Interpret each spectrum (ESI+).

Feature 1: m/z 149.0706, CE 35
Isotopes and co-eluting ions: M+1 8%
149.070,1000 = precursor
132.044,621 = C8H6NO+ (NH3 lost)
104.049,149 = C7H6N+ (CH3NO lost)
95.049,45 = C6H7O+ (C2H2N2 lost)
Interpretation: Ion C8H9N2O+, likely [M+H]+ of C8H8N2O; structure open. Confidence 0.95. tR 5.4 min.

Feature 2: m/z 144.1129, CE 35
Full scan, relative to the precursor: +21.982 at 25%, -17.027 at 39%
144.112,1000 = precursor
74.071,482
126.102,238 = C6H12N3+ (H2O lost)
71.049,238 = C4H7O+ (C2H7N3 lost)
57.044,172 = C2H5N2+ (C4H9NO lost)
98.096,116
89.060,115
64.978,98
109.136,96
128.061,93
64.981,91
92.928,89
Interpretation: Ion C6H14N3O+, likely [M+H]+ of C6H13N3O; structure open. Confidence 0.91. tR 5.4 min.

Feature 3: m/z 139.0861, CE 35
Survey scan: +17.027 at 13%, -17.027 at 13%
139.086,1000 = precursor
95.060,341 = C5H7N2+ (C2H4O lost)
121.076,236 = C7H9N2+ (H2O lost)
96.068,123
93.044,108 = C5H5N2+ (C2H6O lost)
121.039,83
109.076,79 = C6H9N2+ (CH2O lost)
111.055,69 = C5H7N2O+ (C2H4 lost)
124.074,65
83.060,63 = C4H7N2+ (C3H4O lost)
97.075,58 = C5H9N2+ (C2H2O lost)
87.966,47
Interpretation: Ion C7H11N2O+, likely [M+H]+ of C7H10N2O; structure open. Confidence 0.84. tR 5.4 min.

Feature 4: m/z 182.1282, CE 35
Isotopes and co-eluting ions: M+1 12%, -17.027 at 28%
182.128,1000 = precursor
123.091,601 = C7H11N2+ (C2H5NO lost)
70.065,399 = C4H8N+
137.107,201 = C8H13N2+ (CH3NO lost)
136.075,105 = C8H10NO+ (CH6N2 lost)
150.841,74
96.080,70 = C6H10N+ (C3H6N2O lost)
126.842,68
128.071,67
Interpretation: Composition C9H16N3O+; not identified further. Confidence 0.99. tR 5.3 min.

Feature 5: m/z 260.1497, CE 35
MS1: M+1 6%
147.055,1000 = C8H7N2O+
260.150,924 = precursor
201.102,808 = C12H13N2O+ (CH5N3 lost)
243.123,714 = C13H15N4O+ (NH3 lost)
72.080,478 = C4H10N+
114.102,406 = C5H12N3+
159.055,207 = C9H7N2O+
97.076,204 = C5H9N2+
200.117,126 = C12H14N3+ (CH4N2O lost)
177.065,121
75.894,112
94.974,104
248.043,101
73.087,100
131.021,94
Interpretation: Ion C13H18N5O+, likely [M+H]+ of C13H17N5O; structure open. Class: Diazanaphthalenes. Confidence 0.98. tR 5.5 min.
Chance of each structure for C13H17N5O [M+H]+: 2-[4-(4-oxoquinazolin-3-yl)butyl]guanidine, NC(N)=NCCCCn1cnc2ccccc2c1=O, p=37% | none of these, p=63%

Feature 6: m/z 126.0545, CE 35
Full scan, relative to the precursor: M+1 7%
126.054,1000 = precursor
53.038,87 = C4H5+ (C2H3NO2 lost)
71.012,77 = C3H3O2+ (C3H5N lost)
81.033,64 = C5H5O+ (CH3NO lost)
56.049,53 = C3H6N+ (C3H2O2 lost)
54.034,34 = C3H4N+ (C3H4O2 lost)
80.049,33 = C5H6N+ (CH2O2 lost)
108.044,27 = C6H6NO+ (H2O lost)
70.065,26 = C4H8N+ (C2O2 lost)
98.060,23 = C5H8NO+ (CO lost)
55.054,22 = C4H7+ (C2HNO2 lost)
68.997,22 = C3HO2+ (C3H7N lost)
57.033,19 = C3H5O+ (C3H3NO lost)
55.017,18 = C3H3O+ (C3H5NO lost)
109.028,15 = C6H5O2+ (NH3 lost)
Interpretation: Ion C6H8NO2+, likely [M+H]+ of C6H7NO2; structure open. Confidence 0.99. tR 5.4 min.
Chance of each structure for C6H7NO2 [M+H]+: 2-methyl-4H-1,4-oxazepin-5-one, CC1=CNC(=O)C=CO1, p=6% | Cc1occc(=O)c1N (in silico), p=4% | Cc1c(N)occc1=O (in silico), p=3% | none of these, p=87%

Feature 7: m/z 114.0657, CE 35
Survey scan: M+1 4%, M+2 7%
57.044,1000 = C2H5N2+ (C2H3NO lost)
114.066,626 = precursor
86.071,230 = C3H8N3+ (CO lost)
79.054,36
Interpretation: Ion C4H8N3O+, likely [M+H]+ of C4H7N3O; structure open. Confidence 0.94. tR 5.3 min.
Chance of each structure for C4H7N3O [M+H]+: 2-amino-3-methylimidazol-4-ol, Cn1c(O)cnc1N, p=12% | Creatinine, CN1CC(=O)NC1=N, p=5% | none of these, p=83%

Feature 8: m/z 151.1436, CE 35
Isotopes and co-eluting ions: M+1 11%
76.075,1000 = C3H10NO+ (C3H9NO lost)
59.073,275
58.065,200 = C3H8N+ (C3H11NO2 lost)
Interpretation: Composition C6H19N2O2+; not identified further. Class: Organonitrogen compounds. Confidence 1.00. tR 5.2 min.

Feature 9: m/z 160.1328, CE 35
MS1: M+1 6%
160.133,1000 = precursor
55.054,928 = C4H7+
101.059,667 = C5H9O2+ (C3H9N lost)
60.080,642 = C3H10N+
59.049,158 = C3H7O+
83.049,117 = C5H7O+ (C3H11NO lost)
58.065,36
Interpretation: Composition C8H18NO2+; not identified further. Confidence 1.00. tR 5.3 min.

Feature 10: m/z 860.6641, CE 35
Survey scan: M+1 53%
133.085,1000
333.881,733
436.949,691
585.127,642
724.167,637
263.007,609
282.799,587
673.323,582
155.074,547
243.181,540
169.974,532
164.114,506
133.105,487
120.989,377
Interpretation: No confident match or formula. tR 5.2 min.

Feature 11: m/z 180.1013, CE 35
80.049,1000 = C5H6N+
180.101,812 = precursor
55.054,622 = C4H7+
101.059,371 = C5H9O2+ (C5H5N lost)
94.065,152 = C6H8N+ (C4H6O2 lost)
83.049,144 = C5H7O+ (C5H7NO lost)
53.059,123
Interpretation: Composition C10H14NO2+; not identified further. Confidence 1.00. tR 5.2 min.
Chance of each structure for C10H14NO2 [M]+: carboxybutylpyridinium, O=C(O)CCCC[n+]1ccccc1, p=29% | none of these, p=71%

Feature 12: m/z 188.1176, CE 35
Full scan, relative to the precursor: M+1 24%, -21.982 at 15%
159.091,1000 = C10H11N2+ (CH3N lost)
171.091,267 = C11H11N2+ (NH3 lost)
188.117,101 = precursor
107.090,36
126.064,34
98.872,34
Interpretation: Ion C11H14N3+, likely [M+H]+ of C11H13N3; structure open. Confidence 0.78. tR 5.3 min.
Chance of each structure for C11H13N3 [M+H]+: C1=CN(c2cccnc2)C2CNCC12 (in silico), p=6% | 2-[(3S)-pyrrolidin-3-yl]-1H-benzimidazole, c1ccc2[nH]c(C3CCNC3)nc2c1, p=5% | 2-pyrrolidin-3-yl-1H-pyrrolo[2,3-b]pyridine, c1cnc2[nH]c(C3CCNC3)cc2c1, p=3% | none of these, p=86%

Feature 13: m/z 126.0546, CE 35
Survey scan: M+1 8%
126.054,1000 = precursor
56.049,85 = C3H6N+ (C3H2O2 lost)
53.038,74 = C4H5+ (C2H3NO2 lost)
71.012,65 = C3H3O2+ (C3H5N lost)
81.033,54 = C5H5O+ (CH3NO lost)
80.049,45 = C5H6N+ (CH2O2 lost)
98.060,44 = C5H8NO+ (CO lost)
108.044,28 = C6H6NO+ (H2O lost)
109.028,26 = C6H5O2+ (NH3 lost)
55.054,25 = C4H7+ (C2HNO2 lost)
54.034,24 = C3H4N+ (C3H4O2 lost)
68.997,18 = C3HO2+ (C3H7N lost)
55.018,16 = C3H3O+ (C3H5NO lost)
57.033,15 = C3H5O+ (C3H3NO lost)
70.065,15 = C4H8N+ (C2O2 lost)
102.965,13
92.891,11
80.924,11
Interpretation: Ion C6H8NO2+, likely [M+H]+ of C6H7NO2; structure open. Confidence 0.99. tR 5.3 min.
Chance of each structure for C6H7NO2 [M+H]+: 2-methyl-4H-1,4-oxazepin-5-one, CC1=CNC(=O)C=CO1, p=6% | Cc1occc(=O)c1N (in silico), p=4% | Cc1c(N)occc1=O (in silico), p=3% | none of these, p=87%

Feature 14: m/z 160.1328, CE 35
160.133,1000 = precursor
55.054,912 = C4H7+
60.080,612 = C3H10N+
101.059,587 = C5H9O2+ (C3H9N lost)
59.049,195 = C3H7O+
83.049,95 = C5H7O+ (C3H11NO lost)
67.897,52
147.151,48
Interpretation: Composition C8H18NO2+; not identified further. Confidence 1.00. tR 5.4 min.

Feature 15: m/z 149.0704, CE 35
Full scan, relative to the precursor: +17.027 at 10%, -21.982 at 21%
149.070,1000 = precursor
132.044,588 = C8H6NO+ (NH3 lost)
104.049,126 = C7H6N+ (CH3NO lost)
65.038,62 = C5H5+ (C3H4N2O lost)
108.044,52 = C6H6NO+ (C2H3N lost)
126.054,38
95.049,37 = C6H7O+ (C2H2N2 lost)
78.951,21
Interpretation: Ion C8H9N2O+, likely [M+H]+ of C8H8N2O; structure open. Confidence 0.95. tR 5.4 min.

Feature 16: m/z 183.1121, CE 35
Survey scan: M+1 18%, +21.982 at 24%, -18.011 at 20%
123.091,1000 = C7H11N2+ (C2H4O2 lost)
183.112,686 = precursor
165.102,527 = C9H13N2O+ (H2O lost)
113.963,145
70.065,91 = C4H8N+
128.970,83
124.094,79
69.962,78
Interpretation: Composition C9H15N2O2+; not identified further. Confidence 0.95. tR 5.4 min.

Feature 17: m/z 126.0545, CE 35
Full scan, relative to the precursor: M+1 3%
126.054,1000 = precursor
53.038,75 = C4H5+ (C2H3NO2 lost)
81.033,70 = C5H5O+ (CH3NO lost)
71.012,64 = C3H3O2+ (C3H5N lost)
56.049,63 = C3H6N+ (C3H2O2 lost)
108.044,49 = C6H6NO+ (H2O lost)
54.033,42 = C3H4N+ (C3H4O2 lost)
80.049,41 = C5H6N+ (CH2O2 lost)
70.065,32 = C4H8N+ (C2O2 lost)
98.060,25 = C5H8NO+ (CO lost)
109.028,24 = C6H5O2+ (NH3 lost)
55.018,23 = C3H3O+ (C3H5NO lost)
55.054,21 = C4H7+ (C2HNO2 lost)
68.997,20 = C3HO2+ (C3H7N lost)
118.032,13
72.932,12
112.934,11
Interpretation: Ion C6H8NO2+, likely [M+H]+ of C6H7NO2; structure open. Confidence 0.99. tR 5.4 min.
Chance of each structure for C6H7NO2 [M+H]+: 2-methyl-4H-1,4-oxazepin-5-one, CC1=CNC(=O)C=CO1, p=6% | Cc1occc(=O)c1N (in silico), p=4% | Cc1c(N)occc1=O (in silico), p=3% | none of these, p=87%

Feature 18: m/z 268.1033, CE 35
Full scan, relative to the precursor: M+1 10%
136.061,1000 = C5H6N5+
268.103,33 = precursor
Interpretation: Composition C10H14N5O4+; not identified further. Confidence 0.96. tR 5.4 min.
Chance of each structure for C10H13N5O4 [M+H]+: 2-(hydroxymethyl)-5-(2-imino-1H-purin-9-yl)oxolane-3,4-diol, N=c1nc2c(c[nH]1)ncn2C1OC(CO)C(O)C1O, p=28% | Adenosine, Nc1ncnc2c1ncn2C1OC(CO)C(O)C1O, p=8% | Nc1nncc2c1ncn2C1OC(CO)C(O)C1O, p=5% | 2-(6-aminopurin-9-yl)-5-methoxyoxolane-3,4-diol, COC1OC(n2cnc3c(N)ncnc32)C(O)C1O, p=5% | none of these, p=54%

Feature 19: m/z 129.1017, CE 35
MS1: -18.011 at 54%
129.102,1000 = precursor
86.060,449 = C4H8NO+ (C2H5N lost)
84.081,253 = C5H10N+ (CH3NO lost)
112.075,221 = C6H10NO+ (NH3 lost)
69.033,188 = C4H5O+ (C2H8N2 lost)
97.875,103
Interpretation: Composition C6H13N2O+; not identified further. Confidence 1.00. tR 5.2 min.

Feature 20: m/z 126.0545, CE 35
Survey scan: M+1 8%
126.054,1000 = precursor
53.038,73 = C4H5+ (C2H3NO2 lost)
56.049,66 = C3H6N+ (C3H2O2 lost)
81.033,59 = C5H5O+ (CH3NO lost)
71.012,55 = C3H3O2+ (C3H5N lost)
80.049,48 = C5H6N+ (CH2O2 lost)
109.028,41 = C6H5O2+ (NH3 lost)
108.044,28 = C6H6NO+ (H2O lost)
55.054,27 = C4H7+ (C2HNO2 lost)
98.060,26 = C5H8NO+ (CO lost)
54.034,26 = C3H4N+ (C3H4O2 lost)
70.065,21 = C4H8N+ (C2O2 lost)
55.018,17 = C3H3O+ (C3H5NO lost)
57.033,16 = C3H5O+ (C3H3NO lost)
68.997,11 = C3HO2+ (C3H7N lost)
Interpretation: Ion C6H8NO2+, likely [M+H]+ of C6H7NO2; structure open. Confidence 0.99. tR 5.3 min.
Chance of each structure for C6H7NO2 [M+H]+: 2-methyl-4H-1,4-oxazepin-5-one, CC1=CNC(=O)C=CO1, p=6% | Cc1occc(=O)c1N (in silico), p=4% | Cc1c(N)occc1=O (in silico), p=3% | none of these, p=87%

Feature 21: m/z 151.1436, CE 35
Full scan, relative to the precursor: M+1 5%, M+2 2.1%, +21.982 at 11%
76.075,1000 = C3H10NO+ (C3H9NO lost)
59.073,252
58.065,231 = C3H8N+ (C3H11NO2 lost)
107.049,104
134.059,45
Interpretation: Composition C6H19N2O2+; not identified further. Class: Organonitrogen compounds. Confidence 1.00. tR 5.3 min.

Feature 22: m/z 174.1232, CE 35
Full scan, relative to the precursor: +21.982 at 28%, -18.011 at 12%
174.123,1000 = precursor
101.059,375 = C5H9O2+ (C2H7N3 lost)
57.044,369 = C2H5N2+
55.054,316 = C4H7+
100.075,265 = C5H10NO+ (C2H6N2O lost)
118.086,212 = C5H12NO2+ (C2H4N2 lost)
56.049,141 = C3H6N+
59.049,105
62.907,88
122.919,77
105.031,76
129.989,72
Interpretation: Ion C7H16N3O2+, likely [M+H]+ of C7H15N3O2; structure open. Confidence 0.97. tR 5.4 min.
Chance of each structure for C7H15N3O2 [M+H]+: 5-[(N'-methylcarbamimidoyl)amino]pentanoic acid, CN=C(N)NCCCCC(=O)O, p=36% | none of these, p=64%

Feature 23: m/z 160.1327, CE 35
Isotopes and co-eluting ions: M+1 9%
160.133,1000 = precursor
55.054,861 = C4H7+
101.059,633 = C5H9O2+ (C3H9N lost)
60.080,578 = C3H10N+
59.049,166 = C3H7O+
83.049,134 = C5H7O+ (C3H11NO lost)
58.065,35 = C3H8N+
Interpretation: Composition C8H18NO2+; not identified further. Possibly formed in the source. Confidence 1.00. tR 5.2 min.

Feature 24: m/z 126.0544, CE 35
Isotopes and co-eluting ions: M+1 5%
126.054,1000 = precursor
53.038,86 = C4H5+ (C2H3NO2 lost)
71.012,71 = C3H3O2+ (C3H5N lost)
81.033,60 = C5H5O+ (CH3NO lost)
56.049,56 = C3H6N+ (C3H2O2 lost)
54.034,42 = C3H4N+ (C3H4O2 lost)
80.049,42 = C5H6N+ (CH2O2 lost)
108.044,34 = C6H6NO+ (H2O lost)
55.054,33 = C4H7+ (C2HNO2 lost)
70.065,33 = C4H8N+ (C2O2 lost)
98.060,25 = C5H8NO+ (CO lost)
57.033,20 = C3H5O+ (C3H3NO lost)
84.959,19
68.997,18 = C3HO2+ (C3H7N lost)
109.028,15 = C6H5O2+ (NH3 lost)
60.074,13
122.103,13
96.081,12
Interpretation: Ion C6H8NO2+, likely [M+H]+ of C6H7NO2; structure open. Confidence 0.99. tR 5.4 min.
Chance of each structure for C6H7NO2 [M+H]+: 2-methyl-4H-1,4-oxazepin-5-one, CC1=CNC(=O)C=CO1, p=6% | Cc1occc(=O)c1N (in silico), p=4% | Cc1c(N)occc1=O (in silico), p=3% | none of these, p=87%

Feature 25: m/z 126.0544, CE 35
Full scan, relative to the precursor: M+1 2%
126.054,1000 = precursor
53.038,86 = C4H5+ (C2H3NO2 lost)
71.012,74 = C3H3O2+ (C3H5N lost)
81.033,73 = C5H5O+ (CH3NO lost)
56.049,68 = C3H6N+ (C3H2O2 lost)
70.065,57 = C4H8N+ (C2O2 lost)
108.044,38 = C6H6NO+ (H2O lost)
54.034,36 = C3H4N+ (C3H4O2 lost)
109.028,32 = C6H5O2+ (NH3 lost)
80.049,30 = C5H6N+ (CH2O2 lost)
57.033,27 = C3H5O+ (C3H3NO lost)
98.060,25 = C5H8NO+ (CO lost)
84.959,23
55.054,20 = C4H7+ (C2HNO2 lost)
55.018,18 = C3H3O+ (C3H5NO lost)
84.055,16
108.055,16
81.062,14
Interpretation: Ion C6H8NO2+, likely [M+H]+ of C6H7NO2; structure open. Confidence 0.97. tR 5.2 min.
Chance of each structure for C6H7NO2 [M+H]+: 2-methyl-4H-1,4-oxazepin-5-one, CC1=CNC(=O)C=CO1, p=6% | Cc1occc(=O)c1N (in silico), p=4% | Cc1c(N)occc1=O (in silico), p=3% | none of these, p=87%

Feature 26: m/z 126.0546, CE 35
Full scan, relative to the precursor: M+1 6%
126.054,1000 = precursor
71.012,92 = C3H3O2+ (C3H5N lost)
56.049,88 = C3H6N+ (C3H2O2 lost)
53.038,79 = C4H5+ (C2H3NO2 lost)
81.033,53 = C5H5O+ (CH3NO lost)
108.044,38 = C6H6NO+ (H2O lost)
80.049,36 = C5H6N+ (CH2O2 lost)
70.065,34 = C4H8N+ (C2O2 lost)
98.060,32 = C5H8NO+ (CO lost)
57.033,32 = C3H5O+ (C3H3NO lost)
54.034,29 = C3H4N+ (C3H4O2 lost)
84.959,18
109.028,16 = C6H5O2+ (NH3 lost)
65.914,14
68.997,14 = C3HO2+ (C3H7N lost)
98.087,14
Interpretation: Ion C6H8NO2+, likely [M+H]+ of C6H7NO2; structure open. Confidence 0.98. tR 5.2 min.
Chance of each structure for C6H7NO2 [M+H]+: 2-methyl-4H-1,4-oxazepin-5-one, CC1=CNC(=O)C=CO1, p=6% | Cc1occc(=O)c1N (in silico), p=4% | Cc1c(N)occc1=O (in silico), p=3% | none of these, p=87%

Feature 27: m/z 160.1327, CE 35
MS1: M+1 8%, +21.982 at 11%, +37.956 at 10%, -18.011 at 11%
55.054,1000 = C4H7+
160.133,707 = precursor
101.059,623 = C5H9O2+ (C3H9N lost)
60.080,471 = C3H10N+
59.049,212 = C3H7O+
150.098,167
123.103,142
58.079,137
120.978,130
56.009,126
135.993,123
54.901,121
88.032,117
Interpretation: Composition C8H18NO2+; not identified further. Confidence 1.00. tR 5.4 min.

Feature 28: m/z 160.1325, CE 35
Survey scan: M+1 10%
160.133,1000 = precursor
55.054,919 = C4H7+
60.080,643 = C3H10N+
101.059,601 = C5H9O2+ (C3H9N lost)
59.049,238 = C3H7O+
83.049,154 = C5H7O+ (C3H11NO lost)
92.052,61
58.065,60 = C3H8N+
83.961,40
75.026,39
Interpretation: Composition C8H18NO2+; not identified further. Possibly formed in the source. Confidence 1.00. tR 5.2 min.

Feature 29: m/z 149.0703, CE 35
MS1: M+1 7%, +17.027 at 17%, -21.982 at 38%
149.070,1000 = precursor
132.044,604 = C8H6NO+ (NH3 lost)
104.049,152 = C7H6N+ (CH3NO lost)
134.058,100
95.049,71 = C6H7O+ (C2H2N2 lost)
108.044,57 = C6H6NO+ (C2H3N lost)
65.038,54 = C5H5+ (C3H4N2O lost)
126.055,33
127.005,25
73.876,25
105.033,24 = C7H5O+ (CH4N2 lost)
Interpretation: Composition C8H9N2O+; not identified further. Confidence 1.00. tR 5.3 min.

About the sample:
Sample origin: Homo sapiens
Instrument: Obitrap ID-X Tribrid
Study design: Human tibial bone from four body donors was sampled fresh and again after skeletonisation outdoors at several post-mortem intervals. Metabolomics and lipidomics were run to find markers that separate fresh from decomposed bone and estimate the post-mortem interval.
Clinical group: deceased body donor
Material: tibial bone
Method: HILIC, positive ESI, metabolomics
Time: 219 days post-mortem
Decomposition stage: Skeletonised
Data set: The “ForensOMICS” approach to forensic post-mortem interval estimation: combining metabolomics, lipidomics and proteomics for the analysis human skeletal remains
